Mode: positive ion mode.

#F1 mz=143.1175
{143.1173, 100.0} [precursor] {126.0908, 94.9} [C7H12NO+ loss of NH3] {58.0648, 86.3} [C3H8N+ loss of C4H7NO] {84.0804, 63.2} [C5H10N+ loss of C2H5NO]
{84.0440, 36.4} [C4H6NO+ loss of C3H9N] {59.0726, 18.3} {56.0491, 17.6} [C3H6N+ loss of C4H9NO] {55.0539, 14.7} [C4H7+ loss of C3H8N2O]
{118.9669, 14.3} {81.0696, 11.5} [C6H9+ loss of CH6N2O] {108.0800, 11.4} [C7H10N+ loss of H2O + NH3] {59.9299, 10.7}
{109.0640, 7.6} {80.0490, 7.5} [C5H6N+ loss of C2H9NO]
Identity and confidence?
Ion formula C7H15N2O+; adduct and structure open. Estimated probability 1.00. Observed at 447 s. Energy setting: 35.

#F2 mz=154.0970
{97.0755, 100.0} [C5H9N2+ loss of C2H3NO] {154.0968, 56.9} [precursor] {70.0647, 36.5} [C4H8N+ loss of C3H4N2O] {95.0598, 15.0} [C5H7N2+ loss of C2H5NO]
{125.0704, 14.5} [C6H9N2O+ loss of CH3N] {80.0492, 9.2} [C5H6N+ loss of C2H6N2O] {109.0755, 7.9} [C6H9N2+ loss of CH3NO] {56.0492, 4.8} [C3H6N+ loss of C4H6N2O]
{59.0193, 4.2}
Best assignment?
Ion formula C7H12N3O+; adduct and structure open. Estimated probability 1.00. Observed at 448 s. Energy setting: 35.

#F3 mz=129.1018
{72.0804, 100.0} [C4H10N+ loss of C2H3NO] {129.1017, 49.1} [precursor] {51.9031, 4.2} {55.9722, 4.1}
{50.0322, 3.8} {51.0475, 3.7} {118.9037, 3.6}
What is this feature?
Ion formula C6H13N2O+; adduct and structure open. Estimated probability 0.97. Observed at 449 s. Energy setting: 35.
Chance of each structure for C6H12N2O [M+H]+: 2-amino-1-pyrrolidin-1-ylethanone, NCC(=O)N1CCCC1, p=11%; none of these, p=89%

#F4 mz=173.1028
{86.0596, 100.0} [C4H8NO+ loss of C2H5N3O] {114.0544, 95.7} [C5H8NO2+ loss of CH5N3] {113.0704, 92.0} [C5H9N2O+ loss of CH4N2O] {69.0331, 59.6} [C4H5O+]
{128.0812, 37.6} [C5H10N3O+ loss of CH3NO] {173.1025, 37.5} [precursor] {97.0279, 27.9} {111.0547, 18.0} [C5H7N2O+ loss of CH6N2O]
{60.0552, 9.0} {55.9991, 7.7} {83.0600, 7.2} [C4H7N2+ loss of C2H6N2O2] {68.0489, 7.1} [C4H6N+]
{97.0354, 6.3} {64.9767, 6.3}
Identity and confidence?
Ion C6H13N4O2+, likely [M+H]+ of C6H12N4O2; structure open. Estimated probability 1.00. Observed at 450 s. Energy setting: 35.
Chance of each structure for C6H12N4O2 [M+H]+: N=C(N)NCCCC(=O)C(N)=O (in silico), p=14%; none of these, p=86%

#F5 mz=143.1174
{126.0908, 100.0} [C7H12NO+ loss of NH3] {58.0648, 70.2} [C3H8N+ loss of C4H7NO] {143.1172, 47.8} [precursor] {59.0726, 22.9}
{55.0539, 12.7} [C4H7+ loss of C3H8N2O] {84.0805, 9.8} [C5H10N+ loss of C2H5NO] {108.0803, 9.4} [C7H10N+ loss of H2O + NH3] {84.0439, 8.5} [C4H6NO+ loss of C3H9N]
{118.9668, 7.3} {80.0492, 6.5} [C5H6N+ loss of C2H9NO] {81.0695, 6.4} [C6H9+ loss of CH6N2O] {59.9299, 6.2}
{56.0492, 6.0} [C3H6N+ loss of C4H9NO] {109.0643, 6.0}
Best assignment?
Ion formula C7H15N2O+; adduct and structure open. Estimated probability 1.00. Observed at 451 s. Energy setting: 35.

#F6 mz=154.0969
{97.0755, 100.0} [C5H9N2+ loss of C2H3NO] {154.0968, 72.1} [precursor] {70.0648, 51.4} [C4H8N+ loss of C3H4N2O] {95.0601, 48.2} [C5H7N2+ loss of C2H5NO]
{137.0703, 40.5} [C7H9N2O+ loss of NH3] {106.9210, 36.3} {125.0707, 34.4} [C6H9N2O+ loss of CH3N] {52.8987, 34.4}
Annotation?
Ion C7H12N3O+, likely [M+H]+ of C7H11N3O; structure open. Estimated probability 0.84. Observed at 451 s. Energy setting: 35.
Chance of each structure for C7H11N3O [M+H]+: 1-(2-aminoacetyl)pyrrolidine-2-carbonitrile, N#CC1CCCN1C(=O)CN, p=13%; none of these, p=87%

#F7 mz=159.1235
{100.0751, 100.0} [C5H10NO+ loss of CH5N3] {159.1233, 33.8} [precursor] {142.0968, 23.3} [C6H12N3O+ loss of NH3] {72.0803, 21.8} [C4H10N+ loss of C2H5N3O]
{58.0284, 12.9} [C2H4NO+] {99.0911, 12.5} [C5H11N2+ loss of CH4N2O] {55.0539, 10.9} {60.0553, 5.7}
{114.1019, 5.1} [C5H12N3+ loss of CH3NO] {117.1017, 4.3} [C5H13N2O+ loss of CH2N2] {115.0860, 4.0} [C5H11N2O+ loss of CH4N2] {97.0755, 2.9} [C5H9N2+ loss of CH6N2O]
{55.0287, 1.2} {59.0019, 1.1}
Best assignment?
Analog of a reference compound (CCCCC(=O)NCCCCN=C(N)N); mass difference -56.0626, -C4H8. Ion C6H15N4O+, neutral C6H14N4O. The formula is firmer than the structure. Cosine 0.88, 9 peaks. Observed at 452 s. Energy setting: 35.

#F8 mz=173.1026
{86.0596, 100.0} [C4H8NO+ loss of C2H5N3O] {113.0704, 80.6} [C5H9N2O+ loss of CH4N2O] {114.0544, 62.6} [C5H8NO2+ loss of CH5N3] {128.0812, 40.9} [C5H10N3O+ loss of CH3NO]
{69.0331, 40.5} [C4H5O+] {173.1025, 34.2} [precursor] {97.0279, 31.9} {111.0546, 15.0} [C5H7N2O+ loss of CH6N2O]
{60.0553, 7.3} {125.9945, 5.7} {111.9800, 5.6} {68.0491, 5.3} [C4H6N+]
{115.0386, 5.2} {83.0964, 4.7}
Best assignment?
Ion C6H13N4O2+, likely [M+H]+ of C6H12N4O2; structure open. Estimated probability 0.99. Observed at 453 s. Energy setting: 35.
Chance of each structure for C6H12N4O2 [M+H]+: N=C(N)NCCCC(=O)C(N)=O (in silico), p=14%; none of these, p=86%

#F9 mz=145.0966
{86.0596, 100.0} [C4H8NO+ loss of C2H5NO] {87.0436, 71.3} [C4H7O2+ loss of C2H6N2] {87.0629, 65.8} {62.9287, 23.3}
{60.0553, 17.0} {69.0330, 14.5} [C4H5O+ loss of C2H8N2O] {85.0757, 13.8} [C4H9N2+ loss of C2H4O2] {87.0565, 11.5}
{75.9850, 9.9} {139.0879, 9.4}
Which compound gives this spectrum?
Ion C6H13N2O2+, likely [M+H]+ of C6H12N2O2; structure open. Estimated probability 0.90. Observed at 454 s. Energy setting: 35.
Chance of each structure for C6H12N2O2 [M+H]+: CC(N)=NCCCC(=O)O (in silico), p=22%; none of these, p=78%

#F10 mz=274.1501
{274.1497, 100.0} [precursor] {70.0647, 69.6} [C4H8N+] {229.1286, 58.2} [C9H17N4O3+ loss of CH3NO] {71.0488, 51.9} [C4H7O+]
{86.0596, 35.1} [C4H8NO+] {215.1019, 29.2} [C9H15N2O4+ loss of CH5N3] {115.0858, 19.1} [C5H11N2O+] {112.0864, 18.1} [C5H10N3+]
{98.0596, 16.3} [C5H8NO+] {262.7289, 15.5}
What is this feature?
Ion C10H20N5O4+, likely [M+H]+ of C10H19N5O4; structure open. Estimated probability 0.91. Observed at 455 s. Energy setting: 35.

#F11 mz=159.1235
{100.0752, 100.0} [C5H10NO+ loss of CH5N3] {159.1235, 25.1} [precursor] {142.0969, 25.0} [C6H12N3O+ loss of NH3] {72.0804, 23.6} [C4H10N+ loss of C2H5N3O]
{55.0539, 14.3} {58.0285, 12.6} [C2H4NO+] {99.0912, 11.5} [C5H11N2+ loss of CH4N2O] {60.0552, 7.9}
{117.1020, 7.4} [C5H13N2O+ loss of CH2N2] {114.1018, 7.2} [C5H12N3+ loss of CH3NO] {69.0717, 6.0} {101.0167, 5.8}
Which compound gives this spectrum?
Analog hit: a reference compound | CCCCC(=O)NCCCCN=C(N)N | [M+H]+ | delta -56.0626 | -C4H8. Formula C6H14N4O, [M+H]+. The formula is firmer than the structure. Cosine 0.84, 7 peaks. Observed at 455 s. Energy setting: 35.

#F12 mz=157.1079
{70.0648, 100.0} [C4H8N+ loss of C2H5N3O] {157.1078, 62.3} [precursor] {112.0864, 53.2} [C5H10N3+ loss of CH3NO] {97.0755, 39.6} [C5H9N2+ loss of CH4N2O]
{114.1020, 27.8} [C5H12N3+ loss of HNCO] {98.0596, 21.3} [C5H8NO+ loss of CH5N3] {140.0812, 16.4} [C6H10N3O+ loss of NH3] {55.0539, 7.1} [C4H7+]
{85.0755, 6.0} [C4H9N2+ loss of C2H4N2O] {135.9625, 4.7} {75.0991, 4.1}
Identity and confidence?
Ion formula C6H13N4O+; adduct and structure open. Likely class: Carboxylic acids and derivatives. Estimated probability 1.00. Observed at 455 s. Energy setting: 35.

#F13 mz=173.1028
{86.0596, 100.0} [C4H8NO+ loss of C2H5N3O] {113.0704, 96.3} [C5H9N2O+ loss of CH4N2O] {114.0544, 80.4} [C5H8NO2+ loss of CH5N3] {69.0331, 41.3} [C4H5O+]
{128.0813, 39.3} [C5H10N3O+ loss of CH3NO] {173.1025, 33.5} [precursor] {97.0280, 27.2} {111.0547, 15.6} [C5H7N2O+ loss of CH6N2O]
{60.0553, 11.3} {68.0492, 8.4} [C4H6N+] {110.0709, 7.2} [C5H8N3+ loss of CH5NO2] {95.8898, 6.4}
What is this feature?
Ion C6H13N4O2+, likely [M+H]+ of C6H12N4O2; structure open. Estimated probability 1.00. Observed at 456 s. Energy setting: 35.
Chance of each structure for C6H12N4O2 [M+H]+: N=C(N)NCCCC(=O)C(N)=O (in silico), p=14%; none of these, p=86%

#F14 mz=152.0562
{152.0561, 100.0} [precursor] {110.0343, 27.2} [C4H4N3O+ loss of CH2N2] {135.0296, 15.9} [C5H3N4O+ loss of NH3] {128.0448, 13.4}
{55.0287, 7.6} [C2H3N2+ loss of C3H3N3O] {107.0348, 4.3} [C4H3N4+ loss of CH3NO] {80.0239, 3.5} [C3H2N3+ loss of C2H4N2O] {134.0455, 3.0} [C5H4N5+ loss of H2O]
{87.9698, 2.2} {105.9928, 2.1}
Which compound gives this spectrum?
Ion formula C5H6N5O+; adduct and structure open. Likely class: Imidazopyrimidines. Estimated probability 1.00. Observed at 456 s. Energy setting: 35.

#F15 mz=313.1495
{70.0647, 100.0} [C4H8N+] {115.0860, 62.3} [C5H11N2O+] {114.0543, 37.1} [C5H8NO2+] {142.0492, 21.0} [C6H8NO3+]
{295.1391, 15.0} [C13H19N4O4+ loss of H2O] {86.0595, 14.5} [C4H8NO+] {181.0598, 10.2} [C8H9N2O3+] {199.0705, 8.1} [C8H11N2O4+]
{171.0757, 8.1} [C7H11N2O3+] {68.0491, 3.2} {85.0786, 3.0} {252.8724, 2.9}
What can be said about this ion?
Ion formula C13H21N4O5+; adduct and structure open. Estimated probability 1.00. Observed at 459 s. Energy setting: 35.

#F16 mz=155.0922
{70.0647, 100.0} [C4H8N+ loss of C2H3N3O] {112.0863, 89.2} [C5H10N3+ loss of HNCO] {97.0755, 46.5} [C5H9N2+ loss of CH2N2O] {98.0594, 33.2} [C5H8NO+ loss of CH3N3]
{114.1019, 22.3} {140.0810, 13.0}
What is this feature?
Ion formula C6H11N4O+; adduct and structure open. Estimated probability 0.98. Observed at 459 s. Energy setting: 35.
Chance of each structure for C6H10N4O [M+H]+: N=c1c[n+](N2CCCC2)[n-]o1, p=10%; none of these, p=90%

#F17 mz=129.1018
{70.0647, 100.0} [C4H8N+ loss of C2H5NO] {129.1019, 27.8} [precursor] {72.0804, 18.1} [C4H10N+ loss of C2H3NO] {66.0611, 13.0}
{73.8938, 12.6} {55.9127, 12.3} {82.9830, 11.3} {124.0462, 10.8}
What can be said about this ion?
Ion formula C6H13N2O+; adduct and structure open. May be an in-source fragment. Estimated probability 0.99. Observed at 459 s. Energy setting: 35.

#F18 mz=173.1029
{86.0595, 100.0} [C4H8NO+ loss of C2H5N3O] {114.0543, 87.4} [C5H8NO2+ loss of CH5N3] {113.0703, 69.2} [C5H9N2O+ loss of CH4N2O] {128.0812, 44.4} [C5H10N3O+ loss of CH3NO]
{69.0330, 38.6} [C4H5O+] {173.1025, 30.3} [precursor] {97.0278, 26.9} {111.0547, 14.5} [C5H7N2O+ loss of CH6N2O]
{60.0552, 10.1} {68.0490, 10.0} [C4H6N+] {109.0803, 6.4} {156.1355, 5.9}
Which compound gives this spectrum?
Ion C6H13N4O2+, likely [M+H]+ of C6H12N4O2; structure open. Estimated probability 1.00. Observed at 459 s. Energy setting: 35.
Chance of each structure for C6H12N4O2 [M+H]+: N=C(N)NCCCC(=O)C(N)=O (in silico), p=14%; none of these, p=86%

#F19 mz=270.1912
{270.1915, 100.0} [precursor] {112.0752, 83.3} [C6H10NO+] {70.0647, 82.3} [C4H8N+] {114.1020, 34.1} [C5H12N3+]
{140.0701, 25.7} [C7H10NO2+] {177.9241, 20.5} {262.9181, 19.0} {188.2435, 16.7}
{81.0592, 15.3} {67.0391, 15.1}
What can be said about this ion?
Ion C12H24N5O2+, likely [M+H]+ of C12H23N5O2; structure open. Estimated probability 0.96. Observed at 460 s. Energy setting: 35.
Chance of each structure for C12H23N5O2 [M+H]+: CC(=O)N1CCCC1C(=O)NCCCCNC(=N)N (in silico), p=14%; none of these, p=86%

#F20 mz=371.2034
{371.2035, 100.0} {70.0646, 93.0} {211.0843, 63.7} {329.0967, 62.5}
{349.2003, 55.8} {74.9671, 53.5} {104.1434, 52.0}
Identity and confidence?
Not annotated. Observed at 461 s. Energy setting: 35.

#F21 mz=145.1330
{86.0596, 100.0} [C4H8NO+ loss of C3H9N] {62.9287, 33.6} {121.9655, 23.1} {85.0755, 13.3} [C4H9N2+ loss of C3H8O]
{103.0861, 7.6} [C4H11N2O+ loss of C3H6] {86.0959, 6.9} [C5H12N+ loss of C2H5NO] {103.9551, 5.3} {128.1063, 3.1}
{100.1118, 1.7} {145.1329, 1.5} [precursor] {69.0695, 1.4} {127.0862, 1.1}
Annotation?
Ion C7H17N2O+, likely [M+H]+ of C7H16N2O; structure open. Estimated probability 0.94. Observed at 461 s. Energy setting: 35.

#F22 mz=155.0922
{110.0707, 100.0} [C5H8N3+ loss of CH3NO] {155.0920, 13.7} [precursor] {68.0491, 10.1} [C4H6N+ loss of C2H5N3O] {85.0757, 6.1} [C4H9N2+ loss of C2H2N2O]
{73.0755, 4.9} [C3H9N2+ loss of C3H2N2O] {50.0318, 3.0} {50.0304, 2.6}
Which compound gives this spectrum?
Ion formula C6H11N4O+; adduct and structure open. Estimated probability 1.00. Observed at 462 s. Energy setting: 35.

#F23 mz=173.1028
{86.0596, 100.0} [C4H8NO+ loss of C2H5N3O] {114.0544, 72.5} [C5H8NO2+ loss of CH5N3] {113.0704, 67.8} [C5H9N2O+ loss of CH4N2O] {128.0812, 50.3} [C5H10N3O+ loss of CH3NO]
{69.0332, 37.8} [C4H5O+] {97.0281, 22.9} {173.1026, 20.9} [precursor] {111.0547, 19.9} [C5H7N2O+ loss of CH6N2O]
{156.0760, 10.5} [C6H10N3O2+ loss of NH3] {92.1137, 9.4} {54.0127, 9.3} {169.1691, 9.2}
{54.0846, 9.1}
Identity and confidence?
Ion C6H13N4O2+, likely [M+H]+ of C6H12N4O2; structure open. Estimated probability 0.99. Observed at 463 s. Energy setting: 35.
Chance of each structure for C6H12N4O2 [M+H]+: N=C(N)NCCCC(=O)C(N)=O (in silico), p=14%; none of these, p=86%

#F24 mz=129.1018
{70.0647, 100.0} [C4H8N+ loss of C2H5NO] {129.1016, 7.6} [precursor] {72.0804, 3.3} {50.0388, 2.0}
{104.9189, 1.8} {126.1620, 1.7} {61.8921, 1.6} {90.0446, 1.5}
Which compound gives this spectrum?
Ion formula C6H13N2O+; adduct and structure open. May be an in-source fragment. Estimated probability 0.99. Observed at 463 s. Energy setting: 35.

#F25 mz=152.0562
{152.0560, 100.0} [precursor] {110.0344, 31.2} [C4H4N3O+ loss of CH2N2] {128.0450, 20.3} {135.0295, 11.3} [C5H3N4O+ loss of NH3]
{122.0044, 6.3} {125.1075, 5.2}
Annotation?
Ion formula C5H6N5O+; adduct and structure open. Estimated probability 1.00. Observed at 464 s. Energy setting: 35.

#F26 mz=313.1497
{70.0647, 100.0} [C4H8N+] {115.0860, 72.0} [C5H11N2O+] {114.0544, 32.0} [C5H8NO2+] {295.1391, 21.8} [C13H19N4O4+ loss of H2O]
{142.0492, 18.4} [C6H8NO3+] {181.0598, 10.3} [C8H9N2O3+] {86.0595, 7.7} [C4H8NO+] {171.0757, 5.6} [C7H11N2O3+]
{199.0705, 5.0} [C8H11N2O4+] {68.0491, 3.6} {296.1230, 3.1} {268.1279, 2.7}
{313.1505, 2.0} [precursor] {58.0647, 1.4}
What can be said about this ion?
Ion formula C13H21N4O5+; adduct and structure open. Likely class: Carboxylic acids and derivatives. Estimated probability 1.00. Observed at 464 s. Energy setting: 35.

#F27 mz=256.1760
{98.0595, 100.0} [C5H8NO+] {256.1761, 88.0} [precursor] {70.0647, 55.5} [C4H8N+] {72.0803, 43.8} [C4H10N+]
{239.1489, 26.5} [C11H19N4O2+ loss of NH3] {114.1021, 23.8} [C5H12N3+] {129.1017, 19.1} [C6H13N2O+] {89.0590, 18.3}
{63.9357, 16.1} {177.9705, 14.3} {131.1561, 13.1}
Best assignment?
Ion C11H22N5O2+, likely [M+H]+ of C11H21N5O2; structure open. Estimated probability 0.95. Observed at 465 s. Energy setting: 35.
Chance of each structure for C11H21N5O2 [M+H]+: NC(N)=NCCCCNC(=O)C1CCCN1C=O, p=34%; none of these, p=66%

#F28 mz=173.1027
{86.0596, 100.0} [C4H8NO+ loss of C2H5N3O] {114.0544, 70.3} [C5H8NO2+ loss of CH5N3] {113.0704, 50.7} [C5H9N2O+ loss of CH4N2O] {69.0331, 49.4} [C4H5O+]
{173.1026, 35.5} [precursor] {60.0553, 34.9} {128.0813, 34.8} [C5H10N3O+ loss of CH3NO] {97.0278, 24.6}
{111.0547, 13.1} [C5H7N2O+ loss of CH6N2O] {64.0796, 10.8} {69.0564, 9.2} {158.9836, 8.5}
{152.8319, 8.3}
Annotation?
Ion C6H13N4O2+, likely [M+H]+ of C6H12N4O2; structure open. Likely class: Carboxylic acids and derivatives. Estimated probability 0.99. Observed at 466 s. Energy setting: 35.
Chance of each structure for C6H12N4O2 [M+H]+: N=C(N)NCCCC(=O)C(N)=O (in silico), p=14%; none of these, p=86%

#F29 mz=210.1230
{210.1227, 100.0} [precursor] {70.0647, 49.0} [C4H8N+] {113.0702, 18.2} [C5H9N2O+ loss of C5H7NO] {98.0708, 4.4} [C4H8N3+]
{182.1278, 4.2} [C9H16N3O+ loss of CO] {95.0597, 3.7} [C5H7N2+] {193.0965, 2.8} [C10H13N2O2+ loss of NH3] {68.0492, 2.7} [C4H6N+]
What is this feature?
Ion C10H16N3O2+, likely [M+H]+ of C10H15N3O2; structure open. Estimated probability 0.89. Observed at 467 s. Energy setting: 35.

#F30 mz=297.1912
{129.1017, 100.0} [C6H13N2O+] {70.0648, 71.0} [C4H8N+] {200.1384, 13.6} [C9H18N3O2+ loss of C5H7NO] {297.1915, 12.3} [precursor]
{72.0804, 12.3} [C4H10N+] {141.1019, 11.1} [C7H13N2O+] {210.1237, 9.4} {248.7952, 7.9}
{169.0968, 7.5} [C8H13N2O2+] {110.0679, 6.8}
Identity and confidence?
Ion C14H25N4O3+, likely [M+H]+ of C14H24N4O3; structure open. Likely class: Carboxylic acids and derivatives. Estimated probability 0.99. Observed at 469 s. Energy setting: 35.

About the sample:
Organism: Homo sapiens
Acquired on: Obitrap ID-X Tribrid
This injection: decomposition stage: Skeletonised; method: HILIC, positive ESI, metabolomics; time: 834 days post-mortem; clinical group: deceased body donor; material: tibial bone
Dataset: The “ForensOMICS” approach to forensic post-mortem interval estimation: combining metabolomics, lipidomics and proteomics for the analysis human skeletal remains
